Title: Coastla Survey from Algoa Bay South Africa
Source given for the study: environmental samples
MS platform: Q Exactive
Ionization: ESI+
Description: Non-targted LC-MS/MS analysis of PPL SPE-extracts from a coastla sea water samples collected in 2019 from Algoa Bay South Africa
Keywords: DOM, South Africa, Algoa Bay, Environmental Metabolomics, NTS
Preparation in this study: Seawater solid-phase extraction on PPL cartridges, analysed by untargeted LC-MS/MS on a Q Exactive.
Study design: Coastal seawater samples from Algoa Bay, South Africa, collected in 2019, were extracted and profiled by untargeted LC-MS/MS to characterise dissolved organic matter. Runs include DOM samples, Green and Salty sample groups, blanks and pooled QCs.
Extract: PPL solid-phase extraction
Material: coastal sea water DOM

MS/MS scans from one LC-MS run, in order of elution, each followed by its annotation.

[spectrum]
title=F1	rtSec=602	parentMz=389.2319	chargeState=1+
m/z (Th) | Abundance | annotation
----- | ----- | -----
95.0860 | 618 | C7H11+
105.0702 | 517 | C8H9+
107.0858 | 549 | C8H11+
109.1014 | 548 | C8H13+
119.0856 | 515 | C9H11+
121.1012 | 654 | 
133.1013 | 604 | 
159.1167 | 580 | 
371.2222 | 610 | C23H31O4+ loss of H2O
389.2345 | 1000 | C23H33O5+ precursor
Call: Ion formula C23H33O5+; adduct and structure open. Confidence 1.00.

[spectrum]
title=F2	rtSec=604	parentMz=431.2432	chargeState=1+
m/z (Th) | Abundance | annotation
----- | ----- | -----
81.0705 | 456 | C6H9+
95.0860 | 571 | C7H11+
105.0703 | 496 | C8H9+
107.0859 | 604 | C8H11+
109.0653 | 423 | C7H9O+
109.1015 | 594 | C8H13+
119.0857 | 575 | C9H11+
121.1013 | 690 | 
133.1013 | 686 | 
431.2416 | 1000 | C25H35O6+ precursor
Call: Level 3: related to the [M+H]+ ion of Bufarenogin, CC12CCC(O)CC1CCC1C2C(=O)C(O)C2(C)C(c3ccc(=O)oc3)CCC12O, with +CH2 (+14.0157 Da). 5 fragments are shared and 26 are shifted. Likely C25H34O6, observed as [M+H]+. The link is tentative.

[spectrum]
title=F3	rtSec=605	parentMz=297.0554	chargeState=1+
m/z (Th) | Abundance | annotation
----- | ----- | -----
95.0859 | 75 | C7H11+
109.0763 | 102 | C6H9N2+
109.1014 | 90 | C8H13+
158.9763 | 391 | C7H5Cl2+
172.9919 | 85 | C8H7Cl2+
176.0386 | 127 | C11H9Cl+•
200.9868 | 210 | C9H7Cl2O+ loss of C5H8N2
255.0087 | 173 | C11H9Cl2N2O+ loss of C3H6
279.2316 | 96 | 
297.0554 | 1000 | C14H15Cl2N2O+ precursor
Call: imazalil, C=CCOC(Cn1ccnc1)c1ccc(Cl)cc1Cl or a close isomer (C14H14Cl2N2O, [M+H]+). Confidence 0.99.
Ranked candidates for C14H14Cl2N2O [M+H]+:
- imazalil, C=CCOC(Cn1ccnc1)c1ccc(Cl)cc1Cl: 0.47
- something else: 0.53

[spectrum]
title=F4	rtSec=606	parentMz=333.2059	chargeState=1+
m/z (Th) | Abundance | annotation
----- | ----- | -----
95.0860 | 300 | C7H11+
105.0339 | 1000 | C7H5O+
107.0859 | 329 | C8H11+
119.0857 | 340 | C9H11+
121.1015 | 302 | 
133.1013 | 272 | 
273.1849 | 318 | C18H25O2+ loss of C2H4O2
301.1798 | 328 | C19H25O3+ loss of CH4O
315.1957 | 411 | C20H27O3+ loss of H2O
333.2059 | 715 | C20H29O4+ precursor
Call: Ion formula C20H29O4+; adduct and structure open. Confidence 1.00.

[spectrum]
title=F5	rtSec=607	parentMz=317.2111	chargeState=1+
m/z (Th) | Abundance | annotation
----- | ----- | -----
95.0859 | 258 | C7H11+
119.0858 | 257 | C9H11+
133.1011 | 280 | 
159.1168 | 236 | 
189.1273 | 318 | C13H17O+
257.1536 | 271 | C17H21O2+ loss of C3H8O
257.1900 | 264 | C18H25O+ loss of C2H4O2
271.2057 | 508 | C19H27O+ loss of CH2O2
299.2005 | 565 | C20H27O2+ loss of H2O
317.2112 | 1000 | C20H29O3+ precursor
Call: Ion formula C20H29O3+; adduct and structure open. Confidence 1.00.
Ranked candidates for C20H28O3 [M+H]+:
- CC1=CCCC2(C)OC2CCC(C)=CC2OC(=O)C(C)=C2CC1: 0.20
- something else: 0.80

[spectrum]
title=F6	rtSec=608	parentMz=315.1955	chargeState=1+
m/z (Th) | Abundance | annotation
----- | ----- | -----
95.0861 | 224 | C7H11+
119.0857 | 219 | C9H11+
133.1013 | 229 | 
157.1013 | 231 | C12H13+
227.1431 | 223 | C16H19O+ loss of C4H8O2
255.1384 | 291 | C17H19O2+ loss of C3H8O
255.1749 | 357 | C18H23O+ loss of C2H4O2
269.1905 | 388 | C19H25O+ loss of CH2O2
297.1854 | 575 | C20H25O2+ loss of H2O
315.1960 | 1000 | C20H27O3+ precursor
Call: Ion formula C20H27O3+; adduct and structure open. Confidence 1.00.

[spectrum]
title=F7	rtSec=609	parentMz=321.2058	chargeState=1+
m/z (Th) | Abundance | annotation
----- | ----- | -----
81.0704 | 781 | C6H9+
107.0859 | 880 | C8H11+
109.1015 | 785 | C8H13+
119.0857 | 872 | C9H11+
121.1014 | 775 | 
166.0625 | 927 | C9H10O3+•
181.0860 | 1000 | C10H13O3+
261.1854 | 917 | C17H25O2+ loss of C2H4O2
289.1788 | 916 | 
303.2319 | 957 | 
Call: Ion formula C19H29O4+; adduct and structure open. Confidence 1.00.

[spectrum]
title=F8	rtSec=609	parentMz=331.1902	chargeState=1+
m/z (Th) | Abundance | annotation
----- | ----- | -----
95.0860 | 223 | C7H11+
105.0339 | 1000 | C7H5O+
121.1014 | 186 | 
133.1014 | 207 | 
257.1528 | 255 | C17H21O2+ loss of C3H6O2
271.1696 | 303 | C18H23O2+ loss of C2H4O2
299.1642 | 240 | C19H23O3+ loss of CH4O
313.1796 | 282 | C20H25O3+ loss of H2O
313.2164 | 231 | 
331.1901 | 589 | C20H27O4+ precursor
Call: Ion formula C20H27O4+; adduct and structure open. Confidence 1.00.

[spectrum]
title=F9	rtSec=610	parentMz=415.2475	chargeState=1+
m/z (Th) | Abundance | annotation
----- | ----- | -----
81.0705 | 300 | C6H9+
95.0861 | 402 | C7H11+
107.0858 | 480 | C8H11+
109.1015 | 317 | C8H13+
119.0857 | 473 | C9H11+
121.1014 | 365 | 
133.1012 | 453 | 
145.1012 | 340 | 
397.2364 | 371 | 
415.2528 | 1000 | C25H35O5+ precursor
Call: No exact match. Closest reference: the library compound, CC(C(=O)O)C1CCC2(C)C3C(=O)C=C4C(CCC(=O)C4(C)C)C3(C)CCC12C ([M+H]+ 401.2686), shifted by +13.9793 (+O -H2). (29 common, 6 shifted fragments) So [M+H]+ of C25H34O5. The link is tentative.

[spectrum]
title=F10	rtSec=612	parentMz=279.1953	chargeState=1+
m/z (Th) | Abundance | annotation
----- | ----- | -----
131.0855 | 44 | C10H11+
145.1012 | 225 | 
159.1168 | 232 | 
191.1065 | 143 | C12H15O2+ loss of C5H12O
201.1637 | 261 | C15H21+ loss of C2H6O3
205.1223 | 92 | C13H17O2+ loss of C4H10O
219.1384 | 52 | C14H19O2+ loss of C3H8O
219.1740 | 73 | C15H23O+ loss of C2H4O2
247.1691 | 1000 | C16H23O2+ loss of CH4O
279.1953 | 306 | C17H27O3+ precursor
Call: Ion formula C17H27O3+; adduct and structure open. Confidence 1.00.

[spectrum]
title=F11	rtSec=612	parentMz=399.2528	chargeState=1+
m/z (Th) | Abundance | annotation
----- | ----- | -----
81.0704 | 275 | C6H9+
93.0703 | 289 | C7H9+
95.0860 | 315 | C7H11+
107.0858 | 341 | C8H11+
109.1016 | 292 | C8H13+
119.0858 | 281 | C9H11+
121.1013 | 339 | 
133.1012 | 413 | 
381.2449 | 352 | 
399.2537 | 1000 | C25H35O4+ precursor
Call: Ion formula C25H35O4+; adduct and structure open. Confidence 1.00.

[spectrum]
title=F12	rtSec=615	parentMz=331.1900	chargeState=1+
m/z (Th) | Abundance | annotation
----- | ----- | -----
119.0857 | 117 | C9H11+
121.1012 | 139 | 
149.0597 | 375 | C9H9O2+
191.1065 | 185 | C12H15O2+
205.1222 | 209 | C13H17O2+
271.1690 | 1000 | C18H23O2+ loss of C2H4O2
299.1640 | 162 | C19H23O3+ loss of CH4O
313.1797 | 133 | C20H25O3+ loss of H2O
313.2159 | 131 | 
331.1895 | 329 | C20H27O4+ precursor
Call: Ion formula C20H27O4+; adduct and structure open. Confidence 1.00.

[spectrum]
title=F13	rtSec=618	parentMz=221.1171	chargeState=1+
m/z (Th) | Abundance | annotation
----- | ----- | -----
119.0856 | 77 | C9H11+
133.1013 | 117 | 
137.0597 | 114 | C8H9O2+ loss of C5H8O
147.1167 | 72 | C11H15+ loss of C2H2O3
161.0960 | 1000 | 
165.0546 | 521 | C9H9O3+ loss of C4H8
175.1117 | 257 | C12H15O+ loss of CH2O2
179.1065 | 451 | C11H15O2+ loss of C2H2O
203.1065 | 216 | C13H15O2+ loss of H2O
221.1162 | 536 | C13H17O3+ precursor
Call: Ion formula C13H17O3+; adduct and structure open. Confidence 1.00.

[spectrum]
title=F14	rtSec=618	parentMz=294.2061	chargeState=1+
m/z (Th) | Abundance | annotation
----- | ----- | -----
161.0960 | 381 | 
165.0545 | 211 | C9H9O3+
175.1117 | 99 | C12H15O+
179.1066 | 101 | C11H15O2+
181.0494 | 40 | 
203.1066 | 436 | 
210.1205 | 60 | 
221.1171 | 1000 | C13H17O3+ loss of C4H11N
237.1117 | 61 | 
238.1153 | 177 | 
Call: Likely formula C17H24O3 ([M+NH4]+, ion C17H28NO3+). Confidence 0.78.

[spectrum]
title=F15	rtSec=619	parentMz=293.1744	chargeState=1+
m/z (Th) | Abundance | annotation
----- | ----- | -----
111.0444 | 55 | C6H7O2+
153.0546 | 74 | C8H9O3+
181.0494 | 200 | C9H9O4+
191.1066 | 118 | C12H15O2+
209.1171 | 264 | C12H17O3+ loss of C5H8O
219.1011 | 73 | C13H15O3+ loss of C4H10O
233.1536 | 89 | C15H21O2+ loss of C2H4O2
237.1120 | 698 | C13H17O4+ loss of C4H8
251.1266 | 55 | 
293.1751 | 1000 | C17H25O4+ precursor
Call: Likely formula C17H24O4 ([M+H]+, ion C17H25O4+). Confidence 0.79.

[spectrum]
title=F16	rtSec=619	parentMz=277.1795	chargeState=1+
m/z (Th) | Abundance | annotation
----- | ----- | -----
161.0961 | 58 | 
179.1066 | 133 | C11H15O2+ loss of C6H10O
203.1066 | 36 | 
217.1584 | 25 | 
219.1378 | 26 | 
221.1169 | 38 | 
235.1691 | 1000 | C15H23O2+ loss of C2H2O
245.1532 | 24 | 
277.1797 | 861 | C17H25O3+ precursor
Call: Ion formula C17H25O3+; adduct and structure open. Confidence 1.00.

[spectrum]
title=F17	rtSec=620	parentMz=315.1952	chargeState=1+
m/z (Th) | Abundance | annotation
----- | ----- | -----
95.0860 | 156 | C7H11+
157.1012 | 141 | C12H13+
199.1117 | 134 | C14H15O+
241.1587 | 138 | C17H21O+ loss of C3H6O2
255.1384 | 165 | C17H19O2+ loss of C3H8O
255.1744 | 208 | C18H23O+ loss of C2H4O2
269.1902 | 144 | C19H25O+ loss of CH2O2
283.1694 | 237 | C19H23O2+ loss of CH4O
297.1852 | 204 | C20H25O2+ loss of H2O
315.1956 | 1000 | C20H27O3+ precursor
Call: Ion formula C20H27O3+; adduct and structure open. Confidence 1.00.

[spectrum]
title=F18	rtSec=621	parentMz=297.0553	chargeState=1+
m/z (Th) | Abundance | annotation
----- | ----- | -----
109.0764 | 83 | C6H9N2+
158.9762 | 368 | C7H5Cl2+
172.9917 | 83 | C8H7Cl2+
176.0388 | 144 | C11H9Cl+•
200.9868 | 188 | C9H7Cl2O+ loss of C5H8N2
209.1167 | 353 | 
237.1288 | 53 | 
255.0085 | 182 | C11H9Cl2N2O+ loss of C3H6
265.1797 | 280 | 
297.0554 | 1000 | C14H15Cl2N2O+ precursor
Call: imazalil, C=CCOC(Cn1ccnc1)c1ccc(Cl)cc1Cl or a close isomer (C14H14Cl2N2O, [M+H]+). Confidence 0.96.
Ranked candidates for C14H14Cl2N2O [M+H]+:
- imazalil, C=CCOC(Cn1ccnc1)c1ccc(Cl)cc1Cl: 0.45
- something else: 0.55

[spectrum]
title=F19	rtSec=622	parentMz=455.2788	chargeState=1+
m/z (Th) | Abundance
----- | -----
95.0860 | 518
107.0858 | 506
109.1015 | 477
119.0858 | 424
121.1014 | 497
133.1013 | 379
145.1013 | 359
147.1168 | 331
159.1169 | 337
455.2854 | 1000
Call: Unknown.

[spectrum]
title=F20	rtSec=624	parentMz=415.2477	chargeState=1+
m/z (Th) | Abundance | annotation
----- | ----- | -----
95.0860 | 453 | C7H11+
107.0859 | 419 | C8H11+
109.1016 | 354 | C8H13+
119.0858 | 454 | C9H11+
121.1013 | 397 | 
133.1012 | 406 | 
145.1013 | 362 | 
159.1168 | 320 | 
397.2346 | 440 | 
415.2475 | 1000 | C25H35O5+ precursor
Call: Ion formula C25H35O5+; adduct and structure open. Confidence 0.96.

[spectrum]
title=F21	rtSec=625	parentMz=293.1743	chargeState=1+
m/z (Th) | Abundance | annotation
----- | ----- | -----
85.0653 | 83 | C5H9O+
95.0859 | 98 | C7H11+
121.1013 | 72 | 
159.1167 | 84 | 
177.0911 | 108 | C11H13O2+
219.1378 | 1000 | C14H19O2+ loss of C3H6O2
233.1533 | 93 | C15H21O2+ loss of C2H4O2
261.1488 | 169 | C16H21O3+ loss of CH4O
261.1842 | 79 | 
293.1775 | 91 | C17H25O4+ precursor
Call: Ion formula C17H25O4+; adduct and structure open. Confidence 1.00.

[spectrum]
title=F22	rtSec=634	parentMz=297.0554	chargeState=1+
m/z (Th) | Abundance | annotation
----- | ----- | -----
81.0705 | 46 | C6H9+
95.0860 | 51 | C7H11+
109.0764 | 88 | C6H9N2+
133.1014 | 44 | 
158.9762 | 356 | C7H5Cl2+
172.9924 | 88 | C8H7Cl2+
176.0387 | 136 | C11H9Cl+•
200.9868 | 189 | C9H7Cl2O+ loss of C5H8N2
255.0085 | 147 | C11H9Cl2N2O+ loss of C3H6
297.0554 | 1000 | C14H15Cl2N2O+ precursor
Call: imazalil, C=CCOC(Cn1ccnc1)c1ccc(Cl)cc1Cl or a close isomer (C14H14Cl2N2O, [M+H]+). Class: Benzene and substituted derivatives. Confidence 1.00.
Ranked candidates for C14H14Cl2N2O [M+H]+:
- imazalil, C=CCOC(Cn1ccnc1)c1ccc(Cl)cc1Cl: 0.47
- something else: 0.53

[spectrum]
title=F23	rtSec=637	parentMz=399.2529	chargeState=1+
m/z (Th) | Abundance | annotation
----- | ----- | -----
93.0703 | 324 | C7H9+
95.0859 | 328 | C7H11+
105.0704 | 301 | C8H9+
107.0859 | 381 | C8H11+
109.1016 | 341 | C8H13+
121.1013 | 353 | 
133.1013 | 425 | 
145.1013 | 309 | 
159.1168 | 295 | 
399.2577 | 1000 | C25H35O4+ precursor
Call: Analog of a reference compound (COC(=O)C1(C)CCC2(C)CCC3(C)C(=C2C1)CC(=O)C1C2(C)CCC(=O)C(C)(C)C2CCC13C); mass difference -84.0939, -C6H12. 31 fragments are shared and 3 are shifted. So [M+H]+ of C25H34O4. The formula is firmer than the structure.

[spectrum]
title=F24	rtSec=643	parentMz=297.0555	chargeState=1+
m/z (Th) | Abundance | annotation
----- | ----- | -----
81.0453 | 37 | C4H5N2+
95.0861 | 42 | 
109.0764 | 92 | C6H9N2+
121.1012 | 40 | 
158.9763 | 360 | C7H5Cl2+
172.9919 | 78 | C8H7Cl2+
176.0389 | 121 | C11H9Cl+•
200.9868 | 188 | C9H7Cl2O+ loss of C5H8N2
255.0086 | 183 | C11H9Cl2N2O+ loss of C3H6
297.0556 | 1000 | C14H15Cl2N2O+ precursor
Call: Tentative: imazalil (C14H14Cl2N2O, [M+H]+), C=CCOC(Cn1ccnc1)c1ccc(Cl)cc1Cl, or a close isomer.

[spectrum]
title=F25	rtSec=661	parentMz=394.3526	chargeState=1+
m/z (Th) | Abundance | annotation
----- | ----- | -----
85.1017 | 148 | C6H13+
89.0602 | 1000 | 
97.1016 | 29 | 
107.0706 | 51 | C4H11O3+
133.0860 | 455 | 
151.0965 | 69 | C6H15O4+
177.1122 | 88 | 
195.1228 | 476 | C8H19O5+
227.2004 | 175 | 
377.3262 | 243 | C21H45O5+ loss of NH3
Call: Likely formula C21H44O5 ([M+NH4]+, ion C21H48NO5+). Class: Organooxygen compounds. Confidence 0.94.
Ranked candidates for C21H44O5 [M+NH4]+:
- 2-[2-[2-(2-tridecoxyethoxy)ethoxy]ethoxy]ethanol, CCCCCCCCCCCCCOCCOCCOCCOCCO: 0.13
- 2-[2-[2-(2-tridecan-7-yloxyethoxy)ethoxy]ethoxy]ethanol, CCCCCCC(CCCCCC)OCCOCCOCCOCCO: 0.06
- CCCCCCCCCCCC(C)OCCOCCOCCOCCO (in silico): 0.04
- something else: 0.77

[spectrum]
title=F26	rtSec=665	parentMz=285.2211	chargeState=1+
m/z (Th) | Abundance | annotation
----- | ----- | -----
123.1171 | 137 | C9H15+
139.1117 | 96 | C9H15O+
145.1013 | 108 | 
159.1169 | 87 | 
183.1168 | 122 | C14H15+
185.1326 | 88 | C14H17+
197.1324 | 165 | C15H17+ loss of C5H12O
211.1481 | 111 | C16H19+ loss of C4H10O
267.2105 | 270 | C20H27+ loss of H2O
285.2210 | 1000 | C20H29O+ precursor
Call: Ion formula C20H29O+; adduct and structure open. Confidence 1.00.

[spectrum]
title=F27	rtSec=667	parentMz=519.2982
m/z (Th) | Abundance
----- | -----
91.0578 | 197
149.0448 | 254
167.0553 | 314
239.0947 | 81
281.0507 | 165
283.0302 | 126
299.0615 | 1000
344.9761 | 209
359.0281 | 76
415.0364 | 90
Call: Not annotated.

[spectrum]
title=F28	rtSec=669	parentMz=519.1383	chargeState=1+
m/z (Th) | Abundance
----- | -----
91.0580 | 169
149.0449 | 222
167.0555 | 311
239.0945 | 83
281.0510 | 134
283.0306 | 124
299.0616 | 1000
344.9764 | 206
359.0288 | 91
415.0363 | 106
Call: Unknown.

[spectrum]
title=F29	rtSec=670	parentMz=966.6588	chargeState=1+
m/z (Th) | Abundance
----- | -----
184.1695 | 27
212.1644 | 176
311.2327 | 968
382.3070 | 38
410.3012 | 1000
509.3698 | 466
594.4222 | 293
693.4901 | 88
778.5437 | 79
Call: No confident match or formula.

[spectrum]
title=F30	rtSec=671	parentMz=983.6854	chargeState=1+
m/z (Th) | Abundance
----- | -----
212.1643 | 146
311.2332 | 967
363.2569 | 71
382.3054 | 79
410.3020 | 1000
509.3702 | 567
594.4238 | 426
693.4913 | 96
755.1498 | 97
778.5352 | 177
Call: Unassigned.

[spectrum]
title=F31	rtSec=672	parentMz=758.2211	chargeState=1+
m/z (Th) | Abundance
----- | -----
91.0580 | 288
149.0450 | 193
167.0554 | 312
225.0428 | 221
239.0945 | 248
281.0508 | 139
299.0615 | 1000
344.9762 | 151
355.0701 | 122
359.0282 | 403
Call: Unassigned.

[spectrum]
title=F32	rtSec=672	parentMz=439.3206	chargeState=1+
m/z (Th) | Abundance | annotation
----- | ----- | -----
81.0705 | 197 | C6H9+
95.0860 | 246 | C7H11+
107.0858 | 180 | C8H11+
109.1014 | 199 | C8H13+
119.0856 | 152 | C9H11+
123.1169 | 152 | C9H15+
133.1012 | 199 | 
233.1535 | 341 | C15H21O2+
421.3162 | 180 | 
439.3245 | 1000 | C29H43O3+ precursor
Call: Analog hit: a known compound | CC(=CCCC(C)C1CCC2(C)C3=CCC4C(C)(C)C(=O)CCC4(C)C3CCC12C)C(=O)O | [M+H]+ | delta -16.0313 | -CH4. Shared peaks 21, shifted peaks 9. That gives C29H42O3 ([M+H]+). The scaffold is a hypothesis.

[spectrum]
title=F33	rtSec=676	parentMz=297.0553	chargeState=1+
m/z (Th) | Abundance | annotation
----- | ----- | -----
81.0453 | 48 | C4H5N2+
109.0763 | 93 | C6H9N2+
109.1015 | 31 | 
158.9763 | 380 | C7H5Cl2+
172.9921 | 86 | C8H7Cl2+
176.0387 | 140 | C11H9Cl+•
184.9920 | 38 | C9H7Cl2+
200.9868 | 197 | C9H7Cl2O+ loss of C5H8N2
255.0081 | 137 | C11H9Cl2N2O+ loss of C3H6
297.0554 | 1000 | C14H15Cl2N2O+ precursor
Call: C14H14Cl2N2O, [M+H]+: imazalil or an isomer (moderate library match). C=CCOC(Cn1ccnc1)c1ccc(Cl)cc1Cl

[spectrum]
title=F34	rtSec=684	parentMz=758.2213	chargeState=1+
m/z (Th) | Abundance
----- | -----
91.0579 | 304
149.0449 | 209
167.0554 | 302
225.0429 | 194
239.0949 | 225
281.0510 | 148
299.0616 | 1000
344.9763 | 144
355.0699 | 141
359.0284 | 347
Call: No confident match or formula.

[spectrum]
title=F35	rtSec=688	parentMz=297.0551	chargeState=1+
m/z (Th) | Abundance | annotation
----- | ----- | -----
81.0453 | 42 | C4H5N2+ (*Cn1ccnc1)
109.0764 | 97 | C6H9N2+
158.9762 | 399 | C7H5Cl2+
172.9919 | 95 | C8H7Cl2+
176.0387 | 150 | C11H9Cl+•
184.9923 | 38 | C9H7Cl2+
200.9870 | 187 | C9H7Cl2O+ loss of C5H8N2
255.0084 | 179 | C11H9Cl2N2O+ loss of C3H6
283.0317 | 30 | 
297.0555 | 1000 | C14H15Cl2N2O+ precursor
Call: [M+H]+, C14H14Cl2N2O, c1c(Cl)ccc(C(Cn2ccnc2)OCC=C)c1Cl, imazalil [level 2]

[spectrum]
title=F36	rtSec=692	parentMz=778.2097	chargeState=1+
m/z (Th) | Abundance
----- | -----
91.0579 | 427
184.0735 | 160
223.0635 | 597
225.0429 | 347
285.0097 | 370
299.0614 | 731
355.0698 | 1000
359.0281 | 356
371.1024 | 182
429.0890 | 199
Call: Unassigned.

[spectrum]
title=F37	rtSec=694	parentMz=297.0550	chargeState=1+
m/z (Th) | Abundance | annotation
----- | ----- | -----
81.0454 | 45 | C4H5N2+ (*Cn1ccnc1)
109.0764 | 96 | C6H9N2+
158.9763 | 393 | C7H5Cl2+
172.9918 | 82 | C8H7Cl2+
176.0386 | 130 | C11H9Cl+•
184.9920 | 31 | C9H7Cl2+
200.9867 | 190 | C9H7Cl2O+ loss of C5H8N2
211.0079 | 21 | C11H9Cl2+ loss of C3H6N2O
255.0085 | 168 | C11H9Cl2N2O+ loss of C3H6
297.0555 | 1000 | C14H15Cl2N2O+ precursor
Call: Neutral formula C14H14Cl2N2O ([M+H]+); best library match imazalil, SMILES C=CCOC(Cn1ccnc1)c1ccc(Cl)cc1Cl.

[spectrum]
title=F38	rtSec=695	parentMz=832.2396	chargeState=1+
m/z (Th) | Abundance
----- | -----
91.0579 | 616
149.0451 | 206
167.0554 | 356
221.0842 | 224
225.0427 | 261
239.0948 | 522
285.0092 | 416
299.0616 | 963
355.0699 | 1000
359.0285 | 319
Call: No confident match or formula.
